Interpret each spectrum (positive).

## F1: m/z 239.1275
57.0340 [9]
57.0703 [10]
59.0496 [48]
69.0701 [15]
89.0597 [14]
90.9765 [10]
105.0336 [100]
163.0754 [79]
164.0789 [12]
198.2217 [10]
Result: Ion C13H19O4+, likely [M+H]+ of C13H18O4; structure open. Class: Benzene and substituted derivatives. (p = 0.94). RT = 4.1 min.
Peak assignments: m/z 57.0340 C3H5O+; m/z 57.0703 C4H9+; m/z 59.0496 C3H7O+; m/z 69.0701 C5H9+; m/z 89.0597 C4H9O2+; m/z 105.0336 C7H5O+; m/z 163.0754 C10H11O2+

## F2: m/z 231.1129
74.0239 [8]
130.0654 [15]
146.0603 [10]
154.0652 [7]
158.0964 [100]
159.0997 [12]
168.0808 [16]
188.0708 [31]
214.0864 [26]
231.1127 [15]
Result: Neutral formula C13H14N2O2 ([M+H]+); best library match Tetrahydroharman-3-carboxylic acid, SMILES CC1NC(C(=O)O)Cc2c1[nH]c1ccccc21. Compound class: Harmala alkaloids. RT = 2.3 min.
Peak assignments: m/z 74.0239 C2H4NO2+; m/z 130.0654 C9H8N+ indolylmethyl (quinolinium); m/z 146.0603 C9H8NO+; m/z 154.0652 C11H8N+; m/z 158.0964 C11H12N+; m/z 168.0808 C12H10N+; m/z 188.0708 C11H10NO2+; m/z 214.0864 C13H12NO2+; m/z 231.1127 C13H15N2O2+ (precursor)

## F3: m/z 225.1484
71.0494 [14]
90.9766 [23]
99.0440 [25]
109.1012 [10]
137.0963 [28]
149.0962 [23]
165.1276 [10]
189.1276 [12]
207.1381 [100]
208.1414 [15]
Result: Ion C13H21O3+, likely [M+H]+ of C13H20O3; structure open. (p = 0.88). RT = 3.0 min.
Peak assignments: m/z 71.0494 C4H7O+; m/z 99.0440 C5H7O2+; m/z 109.1012 C8H13+; m/z 137.0963 C9H13O+; m/z 149.0962 C10H13O+; m/z 165.1276 C11H17O+; m/z 189.1276 C13H17O+; m/z 207.1381 C13H19O2+

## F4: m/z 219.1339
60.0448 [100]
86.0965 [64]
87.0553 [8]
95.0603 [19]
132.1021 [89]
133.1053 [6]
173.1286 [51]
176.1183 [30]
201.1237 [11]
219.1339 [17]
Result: Ion C9H19N2O4+, likely [M+H]+ of C9H18N2O4; structure open. Class: Carboxylic acids and derivatives. (p = 0.97). RT = 0.6 min.
Structure candidates for C9H18N2O4 [M+H]+, most likely first: Ser-Ile, CCC(C)C(NC(=O)C(N)CO)C(=O)O (0.06); Serylleucine, CC(C)CC(NC(=O)C(N)CO)C(=O)O (0.05); not listed (0.89)
Peak assignments: m/z 60.0448 C2H6NO+; m/z 86.0965 C5H12N+; m/z 87.0553 C3H7N2O+; m/z 95.0603 C5H7N2+; m/z 132.1021 C6H14NO2+; m/z 173.1286 C8H17N2O2+; m/z 201.1237 C9H17N2O3+; m/z 219.1339 C9H19N2O4+ (precursor)

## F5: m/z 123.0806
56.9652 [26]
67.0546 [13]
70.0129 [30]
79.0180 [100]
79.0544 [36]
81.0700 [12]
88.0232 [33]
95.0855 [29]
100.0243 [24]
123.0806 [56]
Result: Ion C8H11O+, likely [M+H]+ of C8H10O; structure open. (p = 0.95). RT = 2.4 min.
Peak assignments: m/z 67.0546 C5H7+; m/z 79.0180 C5H3O+; m/z 79.0544 C6H7+; m/z 81.0700 C6H9+; m/z 95.0855 C7H11+; m/z 123.0806 C8H11O+ (precursor)

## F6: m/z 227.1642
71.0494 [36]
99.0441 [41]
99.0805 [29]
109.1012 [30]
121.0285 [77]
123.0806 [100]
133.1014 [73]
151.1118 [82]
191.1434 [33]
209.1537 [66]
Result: Ion C13H23O3+, likely [M+H]+ of C13H22O3; structure open. (p = 0.97). RT = 2.7 min.
Peak assignments: m/z 71.0494 C4H7O+; m/z 99.0441 C5H7O2+; m/z 99.0805 C6H11O+; m/z 109.1012 C8H13+; m/z 123.0806 C8H11O+; m/z 133.1014 C10H13+; m/z 151.1118 C10H15O+; m/z 191.1434 C13H19O+; m/z 209.1537 C13H21O2+

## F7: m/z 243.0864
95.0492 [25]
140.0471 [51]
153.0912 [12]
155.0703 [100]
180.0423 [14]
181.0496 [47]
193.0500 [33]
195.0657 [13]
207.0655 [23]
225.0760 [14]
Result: Ion C11H15O6+, likely [M+H]+ of C11H14O6; structure open. Class: Organooxygen compounds. (p = 0.95). RT = 1.4 min.
Structure candidates for C11H14O6 [M+H]+, most likely first: 2,3-dihydroxy-1-(4-hydroxy-3,5-dimethoxyphenyl)propan-1-one, COc1cc(C(=O)C(O)CO)cc(OC)c1O (0.48); methyl 2-hydroxy-2-(4-hydroxy-3,5-dimethoxyphenyl)acetate, COC(=O)C(O)c1cc(OC)c(O)c(OC)c1 (0.04); not listed (0.48)
Peak assignments: m/z 95.0492 C6H7O+; m/z 140.0471 C7H8O3+•; m/z 153.0912 C9H13O2+; m/z 155.0703 C8H11O3+; m/z 180.0423 C9H8O4+•; m/z 181.0496 C9H9O4+; m/z 193.0500 C10H9O4+; m/z 195.0657 C10H11O4+; m/z 207.0655 C11H11O4+; m/z 225.0760 C11H13O5+

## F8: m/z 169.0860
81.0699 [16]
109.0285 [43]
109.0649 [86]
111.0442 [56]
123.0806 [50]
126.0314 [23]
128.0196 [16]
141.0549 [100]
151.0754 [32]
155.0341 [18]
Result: Ion C9H13O3+, likely [M+H]+ of C9H12O3; structure open. (p = 0.93). RT = 1.9 min.
Peak assignments: m/z 81.0699 C6H9+; m/z 109.0285 C6H5O2+; m/z 109.0649 C7H9O+; m/z 111.0442 C6H7O2+; m/z 123.0806 C8H11O+; m/z 126.0314 C6H6O3+•; m/z 141.0549 C7H9O3+; m/z 151.0754 C9H11O2+

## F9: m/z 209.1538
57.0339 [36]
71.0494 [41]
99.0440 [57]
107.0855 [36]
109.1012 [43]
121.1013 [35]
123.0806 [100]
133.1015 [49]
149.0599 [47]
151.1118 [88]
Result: The ion is C13H21O2+. (p = 1.00). RT = 2.9 min.
Peak assignments: m/z 57.0339 C3H5O+; m/z 71.0494 C4H7O+; m/z 99.0440 C5H7O2+; m/z 107.0855 C8H11+; m/z 109.1012 C8H13+; m/z 121.1013 C9H13+; m/z 123.0806 C8H11O+; m/z 133.1015 C10H13+; m/z 151.1118 C10H15O+

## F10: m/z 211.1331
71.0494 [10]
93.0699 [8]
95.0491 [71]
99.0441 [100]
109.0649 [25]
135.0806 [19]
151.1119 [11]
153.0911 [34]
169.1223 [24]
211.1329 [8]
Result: The ion is C12H19O3+. (p = 1.00). RT = 2.3 min.
Peak assignments: m/z 71.0494 C4H7O+; m/z 93.0699 C7H9+; m/z 95.0491 C6H7O+; m/z 99.0441 C5H7O2+; m/z 109.0649 C7H9O+; m/z 135.0806 C9H11O+; m/z 151.1119 C10H15O+; m/z 153.0911 C9H13O2+; m/z 169.1223 C10H17O2+; m/z 211.1329 C12H19O3+ (precursor)

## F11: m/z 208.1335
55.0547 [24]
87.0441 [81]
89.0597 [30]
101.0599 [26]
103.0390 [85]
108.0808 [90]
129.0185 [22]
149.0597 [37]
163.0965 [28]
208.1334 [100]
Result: The ion is C12H18NO2+. (p = 0.98). RT = 0.6 min.
Peak assignments: m/z 55.0547 C4H7+; m/z 87.0441 C4H7O2+; m/z 101.0599 C5H9O2+; m/z 108.0808 C7H10N+; m/z 149.0597 C9H9O2+; m/z 208.1334 C12H18NO2+ (precursor)

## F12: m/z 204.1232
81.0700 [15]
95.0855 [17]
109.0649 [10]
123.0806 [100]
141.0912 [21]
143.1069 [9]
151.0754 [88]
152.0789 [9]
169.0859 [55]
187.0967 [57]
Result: The ion is C9H18NO4+. (p = 1.00). RT = 2.2 min.
Peak assignments: m/z 81.0700 C6H9+; m/z 95.0855 C7H11+; m/z 109.0649 C7H9O+; m/z 123.0806 C8H11O+; m/z 141.0912 C8H13O2+; m/z 143.1069 C8H15O2+; m/z 151.0754 C9H11O2+; m/z 169.0859 C9H13O3+; m/z 187.0967 C9H15O4+

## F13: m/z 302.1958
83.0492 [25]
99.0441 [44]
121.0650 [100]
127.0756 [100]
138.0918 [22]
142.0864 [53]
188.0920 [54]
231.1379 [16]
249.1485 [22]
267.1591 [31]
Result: Ion C15H28NO5+, likely [M+H]+ of C15H27NO5; structure open. (p = 0.77). RT = 2.8 min.
Peak assignments: m/z 83.0492 C5H7O+; m/z 99.0441 C5H7O2+; m/z 121.0650 C8H9O+; m/z 127.0756 C7H11O2+; m/z 138.0918 C8H12NO+; m/z 142.0864 C7H12NO2+; m/z 188.0920 C8H14NO4+; m/z 231.1379 C15H19O2+; m/z 249.1485 C15H21O3+; m/z 267.1591 C15H23O4+

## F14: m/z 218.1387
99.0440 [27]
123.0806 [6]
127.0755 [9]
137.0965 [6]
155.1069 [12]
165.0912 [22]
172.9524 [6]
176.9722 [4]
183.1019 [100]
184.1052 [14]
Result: Ion C10H20NO4+, likely [M+NH4]+ of C10H16O4; structure open. (p = 0.98). RT = 1.5 min.
Structure candidates for C10H16O4 [M+NH4]+, most likely first: 6,9-dioxo-decanoic acid, CC(=O)CCC(=O)CCCCC(=O)O (0.18); not listed (0.82)
Peak assignments: m/z 99.0440 C5H7O2+; m/z 123.0806 C8H11O+; m/z 127.0755 C7H11O2+; m/z 137.0965 C9H13O+; m/z 155.1069 C9H15O2+; m/z 165.0912 C10H13O2+; m/z 183.1019 C10H15O3+

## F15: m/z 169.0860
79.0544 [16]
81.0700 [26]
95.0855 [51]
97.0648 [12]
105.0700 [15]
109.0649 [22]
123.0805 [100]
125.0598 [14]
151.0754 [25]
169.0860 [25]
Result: The ion is C9H13O3+. (p = 1.00). RT = 2.2 min.
Peak assignments: m/z 79.0544 C6H7+; m/z 81.0700 C6H9+; m/z 95.0855 C7H11+; m/z 97.0648 C6H9O+; m/z 105.0700 C8H9+; m/z 109.0649 C7H9O+; m/z 123.0805 C8H11O+; m/z 125.0598 C7H9O2+; m/z 151.0754 C9H11O2+; m/z 169.0860 C9H13O3+ (precursor)

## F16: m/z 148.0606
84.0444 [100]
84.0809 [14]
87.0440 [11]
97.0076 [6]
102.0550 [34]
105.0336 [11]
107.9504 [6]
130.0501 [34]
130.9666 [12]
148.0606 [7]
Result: [M+H]+ of C5H9NO4: glutamic acid, NC(CCC(=O)O)C(=O)O. Class: Carboxylic acids and derivatives. (p = 0.93). RT = 0.5 min.
Structure candidates for C5H9NO4 [M+H]+, most likely first: glutamic acid, NC(CCC(=O)O)C(=O)O (0.93); not listed (0.07)
Peak assignments: m/z 84.0444 C4H6NO+; m/z 87.0440 C4H7O2+; m/z 102.0550 C4H8NO2+; m/z 130.0501 C5H8NO3+; m/z 148.0606 C5H10NO4+ (precursor)

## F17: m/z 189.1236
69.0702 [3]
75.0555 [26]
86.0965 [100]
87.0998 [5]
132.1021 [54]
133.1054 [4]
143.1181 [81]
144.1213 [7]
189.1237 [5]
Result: Ion C8H17N2O3+, likely [M+H]+ of C8H16N2O3; structure open. Class: Carboxylic acids and derivatives. (p = 0.96). RT = 0.6 min.
Structure candidates for C8H16N2O3 [M+H]+, most likely first: Gly-Ile, CCC(C)C(NC(=O)CN)C(=O)O (0.15); Gly-Leu, CC(C)CC(NC(=O)CN)C(=O)O (0.12); not listed (0.73)
Peak assignments: m/z 75.0555 C2H7N2O+; m/z 86.0965 C5H12N+; m/z 132.1021 C6H14NO2+; m/z 143.1181 C7H15N2O+; m/z 189.1237 C8H17N2O3+ (precursor)

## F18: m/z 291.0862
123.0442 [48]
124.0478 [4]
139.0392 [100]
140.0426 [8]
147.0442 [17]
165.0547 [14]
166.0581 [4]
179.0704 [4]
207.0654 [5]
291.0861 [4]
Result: Neutral formula C15H14O6 ([M+H]+); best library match epicatechin, SMILES Oc1cc(O)c2c(c1)OC(c1ccc(O)c(O)c1)C(O)C2. The isomer 3`,4,4`,5,7-Pentahydroxyflavan (Oc1cc(O)c2c(c1)OC(c1ccc(O)c(O)c1)CC2O) fits about as well. RT = 2.0 min.
Peak assignments: m/z 123.0442 C7H7O2+; m/z 139.0392 C7H7O3+; m/z 147.0442 C9H7O2+; m/z 165.0547 C9H9O3+; m/z 179.0704 C10H11O3+; m/z 207.0654 C11H11O4+; m/z 291.0861 C15H15O6+ (precursor)

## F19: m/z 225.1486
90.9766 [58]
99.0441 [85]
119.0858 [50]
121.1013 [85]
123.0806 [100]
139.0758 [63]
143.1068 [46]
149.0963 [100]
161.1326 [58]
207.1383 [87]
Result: The ion is C13H21O3+. (p = 1.00). RT = 2.5 min.
Peak assignments: m/z 99.0441 C5H7O2+; m/z 119.0858 C9H11+; m/z 121.1013 C9H13+; m/z 123.0806 C8H11O+; m/z 139.0758 C8H11O2+; m/z 143.1068 C8H15O2+; m/z 149.0963 C10H13O+; m/z 161.1326 C12H17+; m/z 207.1383 C13H19O2+

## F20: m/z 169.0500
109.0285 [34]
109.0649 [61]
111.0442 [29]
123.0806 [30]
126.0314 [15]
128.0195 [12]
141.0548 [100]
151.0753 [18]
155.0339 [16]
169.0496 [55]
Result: Ion C8H9O4+, likely [M+H]+ of C8H8O4; structure open. (p = 0.94). RT = 1.9 min.
Structure candidates for C8H8O4 [M+H]+, most likely first: 2,6-Dimethoxyquinone, COC1=CC(=O)C=C(OC)C1=O (0.18); 2,5-Dimethoxy-1,4-benzoquinone, COC1=CC(=O)C(OC)=CC1=O (0.14); 4,5-dimethoxycyclohexa-3,5-diene-1,2-dione, COC1=CC(=O)C(=O)C=C1OC (0.05); 3,5-dimethoxycyclohexa-3,5-diene-1,2-dione, COC1=CC(=O)C(=O)C(OC)=C1 (0.04); not listed (0.59)
Peak assignments: m/z 109.0285 C6H5O2+; m/z 111.0442 C6H7O2+; m/z 126.0314 C6H6O3+•; m/z 141.0548 C7H9O3+; m/z 155.0339 C7H7O4+; m/z 169.0496 C8H9O4+ (precursor)

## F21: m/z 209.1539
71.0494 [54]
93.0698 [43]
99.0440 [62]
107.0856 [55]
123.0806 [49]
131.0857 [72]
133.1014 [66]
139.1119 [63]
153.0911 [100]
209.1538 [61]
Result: The ion is C13H21O2+. (p = 1.00). RT = 2.6 min.
Peak assignments: m/z 71.0494 C4H7O+; m/z 93.0698 C7H9+; m/z 99.0440 C5H7O2+; m/z 107.0856 C8H11+; m/z 123.0806 C8H11O+; m/z 131.0857 C10H11+; m/z 133.1014 C10H13+; m/z 139.1119 C9H15O+; m/z 153.0911 C9H13O2+; m/z 209.1538 C13H21O2+ (precursor)

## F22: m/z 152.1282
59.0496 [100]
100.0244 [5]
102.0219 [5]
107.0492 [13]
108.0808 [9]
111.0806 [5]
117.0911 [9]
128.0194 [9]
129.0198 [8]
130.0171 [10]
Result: Ion C6H18NO3+, likely [M+NH4]+ of C6H14O3; structure open. (p = 0.94). RT = 0.6 min.
Structure candidates for C6H14O3 [M+NH4]+, most likely first: poly(propylene glycol) macromolecule, CC(O)COC(C)CO (0.11); 1,1'-oxydi-2-propanol, CC(O)COCC(C)O (0.07); not listed (0.82)
Peak assignments: m/z 59.0496 C3H7O+; m/z 117.0911 C6H13O2+

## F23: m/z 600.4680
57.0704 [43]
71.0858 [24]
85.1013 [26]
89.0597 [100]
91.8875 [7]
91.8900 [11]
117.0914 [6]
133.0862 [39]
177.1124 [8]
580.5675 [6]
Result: Formula C30H62O10, ion [M+NH4]+. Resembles Polidocanol (CCCCCCCCCCCCOCCOCCOCCOCCOCCOCCOCCOCCOCCO) but not peak for peak; possibly an isomer. Branching and double-bond position are not determined by this spectrum. RT = 5.7 min.
Peak assignments: m/z 57.0704 C4H9+; m/z 71.0858 C5H11+; m/z 85.1013 C6H13+; m/z 89.0597 C4H9O2+; m/z 117.0914 C6H13O2+; m/z 133.0862 C6H13O3+; m/z 177.1124 C8H17O4+

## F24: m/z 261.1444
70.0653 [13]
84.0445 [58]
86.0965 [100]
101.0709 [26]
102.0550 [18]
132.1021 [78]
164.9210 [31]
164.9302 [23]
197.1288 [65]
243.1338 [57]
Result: Ion C11H21N2O5+, likely [M+H]+ of C11H20N2O5; structure open. (p = 0.95). RT = 0.8 min.
Structure candidates for C11H20N2O5 [M+H]+, most likely first: glutamylisoleucine, CCC(C)C(NC(=O)C(N)CCC(=O)O)C(=O)O (0.43); Glu-Leu, CC(C)CC(NC(=O)C(N)CCC(=O)O)C(=O)O (0.03); gamma-Glu-Ile, CCC(C)C(NC(=O)CCC(N)C(=O)O)C(=O)O (0.03); not listed (0.51)
Peak assignments: m/z 70.0653 C4H8N+; m/z 84.0445 C4H6NO+; m/z 86.0965 C5H12N+; m/z 101.0709 C4H9N2O+; m/z 102.0550 C4H8NO2+; m/z 132.1021 C6H14NO2+; m/z 197.1288 C10H17N2O2+; m/z 243.1338 C11H19N2O4+

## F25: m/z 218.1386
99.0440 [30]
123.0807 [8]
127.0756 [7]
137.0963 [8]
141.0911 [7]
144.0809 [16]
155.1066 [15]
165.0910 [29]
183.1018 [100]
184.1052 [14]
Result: Ion C10H20NO4+, likely [M+NH4]+ of C10H16O4; structure open. (p = 0.98). RT = 1.9 min.
Structure candidates for C10H16O4 [M+NH4]+, most likely first: 6,9-dioxo-decanoic acid, CC(=O)CCC(=O)CCCCC(=O)O (0.17); not listed (0.83)
Peak assignments: m/z 99.0440 C5H7O2+; m/z 123.0807 C8H11O+; m/z 127.0756 C7H11O2+; m/z 137.0963 C9H13O+; m/z 141.0911 C8H13O2+; m/z 155.1066 C9H15O2+; m/z 165.0910 C10H13O2+; m/z 183.1018 C10H15O3+

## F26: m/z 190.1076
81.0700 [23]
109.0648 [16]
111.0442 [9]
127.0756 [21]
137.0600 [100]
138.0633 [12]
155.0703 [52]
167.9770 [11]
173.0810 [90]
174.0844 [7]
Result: Ion C8H16NO4+, likely [M+NH4]+ of C8H12O4; structure open. (p = 0.96). RT = 1.4 min.
Peak assignments: m/z 81.0700 C6H9+; m/z 109.0648 C7H9O+; m/z 111.0442 C6H7O2+; m/z 127.0756 C7H11O2+; m/z 137.0600 C8H9O2+; m/z 155.0703 C8H11O3+; m/z 173.0810 C8H13O4+

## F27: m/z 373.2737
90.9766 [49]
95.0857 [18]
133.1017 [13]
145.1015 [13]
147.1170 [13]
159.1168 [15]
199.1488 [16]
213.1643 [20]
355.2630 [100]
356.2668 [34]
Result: [M+H-2H2O]+ of C24H40O5: cholic acid, CC(CCC(=O)O)C1CCC2C3C(O)CC4CC(O)CCC4(C)C3CC(O)C12C, or an isomer much like it. (p = 0.93). RT = 4.3 min.
Structure candidates for C24H40O5 [M+H-2H2O]+, most likely first: cholic acid, CC(CCC(=O)O)C1CCC2C3C(O)CC4CC(O)CCC4(C)C3CC(O)C12C (0.46); 1,3,12-Trihydroxycholan-24-oic acid, CC(CCC(=O)O)C1CCC2C3CCC4CC(O)CC(O)C4(C)C3CC(O)C12C (0.05); 3alpha,12alpha,15alpha-Trihydroxy-5beta-cholan-24-oic Acid, CC(CCC(=O)O)C1CC(O)C2C3CCC4CC(O)CCC4(C)C3CC(O)C12C (0.05); avicholic acid, CC(CCC(=O)O)C1C(O)CC2C3C(O)CC4CC(O)CCC4(C)C3CCC21C (0.04); 6a,12a-Dihydroxylithocholic acid, CC(CCC(=O)O)C1CCC2C3CC(O)C4CC(O)CCC4(C)C3CC(O)C12C (0.04); not listed (0.36)
Peak assignments: m/z 95.0857 C7H11+; m/z 133.1017 C10H13+; m/z 145.1015 C11H13+; m/z 147.1170 C11H15+; m/z 159.1168 C12H15+; m/z 199.1488 C15H19+; m/z 213.1643 C16H21+; m/z 355.2630 C24H35O2+

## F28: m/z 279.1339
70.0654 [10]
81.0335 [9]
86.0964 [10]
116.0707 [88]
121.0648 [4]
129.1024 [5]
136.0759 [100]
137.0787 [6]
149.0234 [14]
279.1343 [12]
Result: Level 2: tyrosyl-proline | C14H18N2O4 | [M+H]+ | NC(Cc1ccc(O)cc1)C(=O)N1CCCC1C(=O)O. RT = 0.7 min.
Peak assignments: m/z 70.0654 C4H8N+ pyrrolinium (proline/pyrrolidine immonium); m/z 86.0964 C5H12N+; m/z 116.0707 C5H10NO2+ from *N1CCCC1C(=O)O; m/z 121.0648 C8H9O+; m/z 136.0759 C8H10NO+ tyrosine immonium; m/z 149.0234 C8H5O3+; m/z 279.1343 C14H19N2O4+ (precursor)

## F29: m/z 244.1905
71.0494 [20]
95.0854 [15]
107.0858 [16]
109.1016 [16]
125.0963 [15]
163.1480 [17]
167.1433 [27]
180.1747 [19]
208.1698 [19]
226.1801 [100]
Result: The ion is C13H26NO3+. (p = 0.96). RT = 4.0 min.
Peak assignments: m/z 71.0494 C4H7O+; m/z 95.0854 C7H11+; m/z 107.0858 C8H11+; m/z 109.1016 C8H13+; m/z 125.0963 C8H13O+; m/z 163.1480 C12H19+; m/z 167.1433 C11H19O+; m/z 180.1747 C12H22N+; m/z 208.1698 C13H22NO+; m/z 226.1801 C13H24NO2+

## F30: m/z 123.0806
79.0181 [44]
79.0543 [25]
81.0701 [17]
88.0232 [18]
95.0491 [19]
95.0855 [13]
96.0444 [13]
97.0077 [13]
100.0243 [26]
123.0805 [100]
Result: Ion C8H11O+, likely [M+H]+ of C8H10O; structure open. (p = 0.93). RT = 1.5 min.
Peak assignments: m/z 79.0181 C5H3O+; m/z 79.0543 C6H7+; m/z 81.0701 C6H9+; m/z 95.0491 C6H7O+; m/z 95.0855 C7H11+; m/z 123.0805 C8H11O+ (precursor)

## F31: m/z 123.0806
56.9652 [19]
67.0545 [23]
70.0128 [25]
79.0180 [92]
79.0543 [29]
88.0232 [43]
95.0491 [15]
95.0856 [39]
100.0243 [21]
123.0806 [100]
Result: Ion C8H11O+, likely [M+H]+ of C8H10O; structure open. (p = 0.96). RT = 2.2 min.
Peak assignments: m/z 67.0545 C5H7+; m/z 79.0180 C5H3O+; m/z 79.0543 C6H7+; m/z 95.0491 C6H7O+; m/z 95.0856 C7H11+; m/z 123.0806 C8H11O+ (precursor)

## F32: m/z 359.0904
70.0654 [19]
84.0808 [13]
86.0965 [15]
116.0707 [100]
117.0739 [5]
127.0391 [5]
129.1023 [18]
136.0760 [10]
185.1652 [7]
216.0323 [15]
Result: Ion C14H19N2O7S+, likely [M+H]+ of C14H18N2O7S; structure open. Class: Carboxylic acids and derivatives. (p = 0.98). RT = 0.6 min.
Structure candidates for C14H18N2O7S [M+H]+, most likely first: NC(Cc1ccc(OS(=O)(=O)O)cc1)C(=O)N1CCCC1C(=O)O (in silico) (0.21); not listed (0.79)
Peak assignments: m/z 70.0654 C4H8N+; m/z 84.0808 C5H10N+; m/z 86.0965 C5H12N+; m/z 116.0707 C5H10NO2+; m/z 127.0391 C6H7O3+; m/z 129.1023 C6H13N2O+; m/z 136.0760 C8H10NO+; m/z 216.0323 C8H10NO4S+

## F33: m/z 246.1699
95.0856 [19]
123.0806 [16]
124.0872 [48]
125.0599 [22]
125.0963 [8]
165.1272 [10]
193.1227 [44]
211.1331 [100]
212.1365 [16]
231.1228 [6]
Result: Ion C12H24NO4+, likely [M+NH4]+ of C12H20O4; structure open. (p = 0.99). RT = 2.7 min.
Peak assignments: m/z 95.0856 C7H11+; m/z 123.0806 C8H11O+; m/z 125.0599 C7H9O2+; m/z 125.0963 C8H13O+; m/z 165.1272 C11H17O+; m/z 193.1227 C12H17O2+; m/z 211.1331 C12H19O3+

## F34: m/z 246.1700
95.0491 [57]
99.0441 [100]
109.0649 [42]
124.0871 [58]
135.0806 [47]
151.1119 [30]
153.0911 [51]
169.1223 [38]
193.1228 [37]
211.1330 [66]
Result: Ion C12H24NO4+, likely [M+NH4]+ of C12H20O4; structure open. (p = 0.97). RT = 2.2 min.
Peak assignments: m/z 95.0491 C6H7O+; m/z 99.0441 C5H7O2+; m/z 109.0649 C7H9O+; m/z 135.0806 C9H11O+; m/z 151.1119 C10H15O+; m/z 153.0911 C9H13O2+; m/z 169.1223 C10H17O2+; m/z 193.1228 C12H17O2+; m/z 211.1330 C12H19O3+

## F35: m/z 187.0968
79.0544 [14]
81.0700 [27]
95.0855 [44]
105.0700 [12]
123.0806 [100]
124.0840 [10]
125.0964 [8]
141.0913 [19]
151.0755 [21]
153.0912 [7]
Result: The ion is C9H15O4+. (p = 1.00). RT = 2.5 min.
Peak assignments: m/z 79.0544 C6H7+; m/z 81.0700 C6H9+; m/z 95.0855 C7H11+; m/z 105.0700 C8H9+; m/z 123.0806 C8H11O+; m/z 125.0964 C8H13O+; m/z 141.0913 C8H13O2+; m/z 151.0755 C9H11O2+

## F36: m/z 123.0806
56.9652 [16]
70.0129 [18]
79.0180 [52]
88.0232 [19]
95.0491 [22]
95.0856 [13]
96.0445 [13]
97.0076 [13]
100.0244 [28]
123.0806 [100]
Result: Ion C8H11O+, likely [M+H]+ of C8H10O; structure open. (p = 0.94). RT = 1.8 min.
Peak assignments: m/z 79.0180 C5H3O+; m/z 95.0491 C6H7O+; m/z 95.0856 C7H11+; m/z 123.0806 C8H11O+ (precursor)

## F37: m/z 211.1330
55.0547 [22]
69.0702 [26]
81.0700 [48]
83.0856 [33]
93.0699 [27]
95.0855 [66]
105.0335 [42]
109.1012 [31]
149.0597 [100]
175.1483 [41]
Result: The ion is C12H19O3+. (p = 1.00). RT = 4.1 min.
Peak assignments: m/z 55.0547 C4H7+; m/z 69.0702 C5H9+; m/z 81.0700 C6H9+; m/z 83.0856 C6H11+; m/z 93.0699 C7H9+; m/z 95.0855 C7H11+; m/z 105.0335 C7H5O+; m/z 109.1012 C8H13+; m/z 149.0597 C9H9O2+

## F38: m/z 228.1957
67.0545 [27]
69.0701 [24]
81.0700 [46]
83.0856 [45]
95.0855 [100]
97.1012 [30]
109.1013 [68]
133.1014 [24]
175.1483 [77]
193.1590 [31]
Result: The ion is C13H26NO2+. (p = 1.00). RT = 4.0 min.
Peak assignments: m/z 67.0545 C5H7+; m/z 69.0701 C5H9+; m/z 81.0700 C6H9+; m/z 83.0856 C6H11+; m/z 95.0855 C7H11+; m/z 97.1012 C7H13+; m/z 109.1013 C8H13+; m/z 133.1014 C10H13+; m/z 175.1483 C13H19+; m/z 193.1590 C13H21O+

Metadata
Source: Homo sapiens
Acquired on: Q Exactive
Sample: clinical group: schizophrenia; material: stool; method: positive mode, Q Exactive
Title: Schizophrenia and aging study
